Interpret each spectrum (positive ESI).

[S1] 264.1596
55.054 7
69.070 5
83.085 3
136.039 3 C7H6NO2+
140.034 100 C6H6NO3+
154.050 27 C7H8NO3+
168.065 17 C8H10NO3+ (loss of C7H12)
180.066 6 C9H10NO3+ (loss of C6H12)
182.081 7 C9H12NO3+ (loss of C6H10)
264.160 4 precursor
Which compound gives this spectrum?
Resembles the [M+H]+ spectrum of 2-hydroxy-6,6a,8,10-tetramethyl-6,7,8,9,10,10a-hexahydroisochromeno[4,3-c]pyridin-1-one (CC1CC(C)C2c3c(ccn(O)c3=O)OC(C)C2(C)C1, m/z 278.1751); the precursor differs by -CH2. 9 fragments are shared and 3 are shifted. Likely C15H21NO3, observed as [M+H]+. Reads as one CH2 fewer (demethylated form or lower homolog). The formula is firmer than the structure. Retention time: 495 s.

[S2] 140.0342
40.031 21
41.025 100
42.009 23
42.033 75 C2H4N+ (loss of C4H2O3)
43.017 62 C2H3O+ (loss of C4H3NO2)
44.012 14 CH2NO+ (loss of C5H4O2)
44.050 14
47.013 16 CH3O2+ (loss of C5H3NO)
50.015 17 C4H2+•
51.022 10 C4H3+ (loss of C2H3NO3)
53.002 28 C3HO+ (loss of C3H5NO2)
55.018 73 C3H3O+ (loss of C3H3NO2)
58.028 33 C2H4NO+ (loss of C4H2O2)
67.017 16 C4H3O+ (loss of C2H3NO2)
67.041 73
68.013 61 C3H2NO+ (loss of C3H4O2)
68.997 74 C3HO2+ (loss of C3H5NO)
70.027 9
71.012 11 C3H3O2+ (loss of C3H3NO)
76.017 13
94.028 37 C5H4NO+ (loss of CH2O2)
95.039 13
Best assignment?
Composition C6H6NO3+; not identified further. (p = 1.00). Retention time: 495 s.

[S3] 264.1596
41.038 15 C3H5+
42.033 9 C2H4N+
43.017 9 C2H3O+
53.038 11 C4H5+
55.018 47 C3H3O+
55.054 66 C4H7+
68.013 19 C3H2NO+
69.069 9 C5H9+
71.012 11 C3H3O2+
80.049 9 C5H6N+
86.023 8 C3H4NO2+
94.028 10 C5H4NO+
95.036 34 C5H5NO+•
98.023 14 C4H4NO2+
108.044 14 C6H6NO+
122.024 26 C6H4NO2+
123.031 35 C6H5NO2+•
136.039 79 C7H6NO2+
140.034 100 C6H6NO3+
148.039 19 C8H6NO2+
150.055 8 C8H8NO2+
154.049 10 C7H8NO3+
Identity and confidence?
Composition C15H22NO3+; not identified further. (p = 0.97). Retention time: 496 s.

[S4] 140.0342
41.038 2 C3H5+ (loss of C3HNO3)
42.034 1
43.016 2
44.013 2 CH2NO+ (loss of C5H4O2)
44.048 1
54.035 2 C3H4N+ (loss of C3H2O3)
55.017 28 C3H3O+ (loss of C3H3NO2)
68.012 12 C3H2NO+ (loss of C3H4O2)
71.012 3
79.018 2 C5H3O+ (loss of CH3NO2)
85.028 2 C4H5O2+ (loss of C2HNO)
86.022 1
94.029 2 C5H4NO+ (loss of CH2O2)
95.035 10 C5H5NO+•
96.078 16
98.023 9 C4H4NO2+ (loss of C2H2O)
99.007 4 C4H3O3+ (loss of C2H3N)
110.036 2
122.023 8 C6H4NO2+ (loss of H2O)
123.031 12 C6H5NO2+•
124.036 1
140.034 100 precursor
What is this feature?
Composition C6H6NO3+; not identified further. May be an in-source fragment. (p = 1.00). Retention time: 493 s.

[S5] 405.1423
125.019 32
135.004 67 C2H3N2O5+
160.049 18 C8H9NaO2+•
173.089 9 C5H14N2NaO3+
182.108 100 C14H14+•
182.153 5
192.029 31 C9H6NO4+
207.067 74 C14H9NO+•
207.124 8
225.072 44 C9H14NaO5+
225.092 16
254.114 39 C14H17NNaO2+
254.152 6
258.992 38
306.132 26 C16H20NO5+ (loss of C5H2NNa)
321.112 17 C20H17O4+ (loss of CH5N2NaO)
345.118 24
359.130 34
377.148 58
403.443 15
405.139 31 precursor
What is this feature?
C21H22N2NaO5+; most likely C21H22N2O5 as [M+Na]+. No structure assigned. This ion alone may not settle the call. (p = 0.91). Retention time: 493 s.

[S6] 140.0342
42.033 3 C2H4N+ (loss of C4H2O3)
44.013 1
55.017 31 C3H3O+ (loss of C3H3NO2)
56.049 1
67.041 1
68.012 5 C3H2NO+ (loss of C3H4O2)
68.997 2 C3HO2+ (loss of C3H5NO)
70.027 1
71.013 4 C3H3O2+ (loss of C3H3NO)
84.021 2
84.044 3 C4H6NO+ (loss of C2O2)
85.027 1
86.022 2
94.028 5 C5H4NO+ (loss of CH2O2)
95.036 17 C5H5NO+•
96.078 13
98.023 9 C4H4NO2+ (loss of C2H2O)
99.007 6 C4H3O3+ (loss of C2H3N)
108.079 1
122.023 8 C6H4NO2+ (loss of H2O)
123.031 28 C6H5NO2+•
140.034 100 precursor
What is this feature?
Composition C6H6NO3+; not identified further. May be an in-source fragment. (p = 1.00). Retention time: 496 s.

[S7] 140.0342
41.038 12 C3H5+ (loss of C3HNO3)
42.033 23 C2H4N+ (loss of C4H2O3)
43.017 13 C2H3O+ (loss of C4H3NO2)
43.042 5
44.013 6 CH2NO+ (loss of C5H4O2)
55.018 100 C3H3O+ (loss of C3H3NO2)
56.049 11 C3H6N+ (loss of C3O3)
58.028 11 C2H4NO+ (loss of C4H2O2)
66.033 6 C4H4N+ (loss of C2H2O3)
67.041 42
68.012 6
68.996 36 C3HO2+ (loss of C3H5NO)
71.012 58 C3H3O2+ (loss of C3H3NO)
76.018 10
81.055 6
86.023 10 C3H4NO2+ (loss of C3H2O)
94.028 23 C5H4NO+ (loss of CH2O2)
95.036 76 C5H5NO+•
96.078 18
122.023 74 C6H4NO2+ (loss of H2O)
123.031 26 C6H5NO2+•
140.034 21 precursor
Best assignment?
Composition C6H6NO3+; not identified further. May be an in-source fragment. (p = 1.00). Retention time: 495 s.

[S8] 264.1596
55.018 2
55.054 8
69.070 5
83.085 3
136.039 3 C7H6NO2+
140.034 100 C6H6NO3+
154.050 28 C7H8NO3+
168.065 17 C8H10NO3+ (loss of C7H12)
180.065 7 C9H10NO3+ (loss of C6H12)
182.081 7 C9H12NO3+ (loss of C6H10)
194.081 2 C10H12NO3+ (loss of C5H10)
264.159 5 precursor
What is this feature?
Level 3: related to the [M+H]+ ion of 2-hydroxy-6,6a,8,10-tetramethyl-6,7,8,9,10,10a-hexahydroisochromeno[4,3-c]pyridin-1-one, CC1CC(C)C2c3c(ccn(O)c3=O)OC(C)C2(C)C1, with -CH2 (-14.0157 Da). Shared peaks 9, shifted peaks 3. Formula C15H21NO3, [M+H]+. Suggests one CH2 fewer (demethylated form or lower homolog). The scaffold is a hypothesis. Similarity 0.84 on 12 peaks. Retention time: 496 s.

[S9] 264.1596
41.038 15 C3H5+
42.033 11 C2H4N+
43.017 12 C2H3O+
53.038 8 C4H5+
55.018 50 C3H3O+
55.054 58 C4H7+
68.013 17 C3H2NO+
69.070 9 C5H9+
71.012 9 C3H3O2+
80.049 11 C5H6N+
94.028 9 C5H4NO+
95.036 32 C5H5NO+•
98.023 12 C4H4NO2+
108.044 15 C6H6NO+
122.023 26 C6H4NO2+
123.031 31 C6H5NO2+•
136.039 63 C7H6NO2+
140.034 100 C6H6NO3+
148.039 20 C8H6NO2+
150.055 10 C8H8NO2+
154.049 12 C7H8NO3+
162.055 8 C9H8NO2+
Best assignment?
Composition C15H22NO3+; not identified further. (p = 0.97). Retention time: 492 s.

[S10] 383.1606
98.060 6 C5H8NO+
130.063 10
144.080 6 C10H10N+
170.059 4 C11H8NO+
182.081 15 C9H12NO3+
184.077 14
195.080 5 C14H11O+
200.069 6
211.121 7 C14H15N2+
214.120 4
215.130 42 C14H17NO+•
216.137 30 C14H18NO+
254.117 20 C16H16NO2+
282.072 7
292.133 4 C19H18NO2+ (loss of C2H5NO3)
294.134 6 C15H20NO5+ (loss of C6H3N)
337.156 34
338.154 6
355.165 100 C20H23N2O4+ (loss of CO)
356.171 8
365.149 31 C21H21N2O4+ (loss of H2O)
383.160 10 precursor
Which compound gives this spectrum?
C21H23N2O5+; most likely C21H22N2O5 as [M+H]+. No structure assigned. (p = 0.94). Retention time: 494 s.
Chance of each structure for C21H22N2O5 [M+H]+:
- 3-hydroxysperadine A, CC(O)=C1C(=O)C2C3C(Cc4cccc5c4C3(O)C(=O)N5C)C(C)(C)N2C1=O, p=0.30
- other, p=0.70

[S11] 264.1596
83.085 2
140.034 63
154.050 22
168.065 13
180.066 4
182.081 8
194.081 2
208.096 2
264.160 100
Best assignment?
Unknown. Retention time: 496 s.

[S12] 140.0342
41.025 19
42.033 28 C2H4N+ (loss of C4H2O3)
43.017 43 C2H3O+ (loss of C4H3NO2)
52.999 19
53.038 8 C4H5+ (loss of C2HNO3)
55.018 100 C3H3O+ (loss of C3H3NO2)
57.033 9 C3H5O+ (loss of C3HNO2)
58.029 14 C2H4NO+ (loss of C4H2O2)
66.033 11 C4H4N+ (loss of C2H2O3)
67.041 35
68.012 18 C3H2NO+ (loss of C3H4O2)
68.996 40 C3HO2+ (loss of C3H5NO)
70.029 8 C3H4NO+ (loss of C3H2O2)
71.012 46 C3H3O2+ (loss of C3H3NO)
84.021 13
94.028 24 C5H4NO+ (loss of CH2O2)
95.037 94 C5H5NO+•
96.078 26
98.023 8 C4H4NO2+ (loss of C2H2O)
122.024 99 C6H4NO2+ (loss of H2O)
123.031 12 C6H5NO2+•
140.033 9 precursor
What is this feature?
Composition C6H6NO3+; not identified further. May be an in-source fragment. (p = 1.00). Retention time: 493 s.

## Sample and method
Species: Aspergillus section Flavi
MS platform: Agilent Quadrupole Time-of-Flight LC/MS
Run details: medium: Czapek yeast agar (CYA); material: agar culture plugs; time: 7 days; extract: isopropanol:ethyl acetate (1:3) with 1% formic acid
Project: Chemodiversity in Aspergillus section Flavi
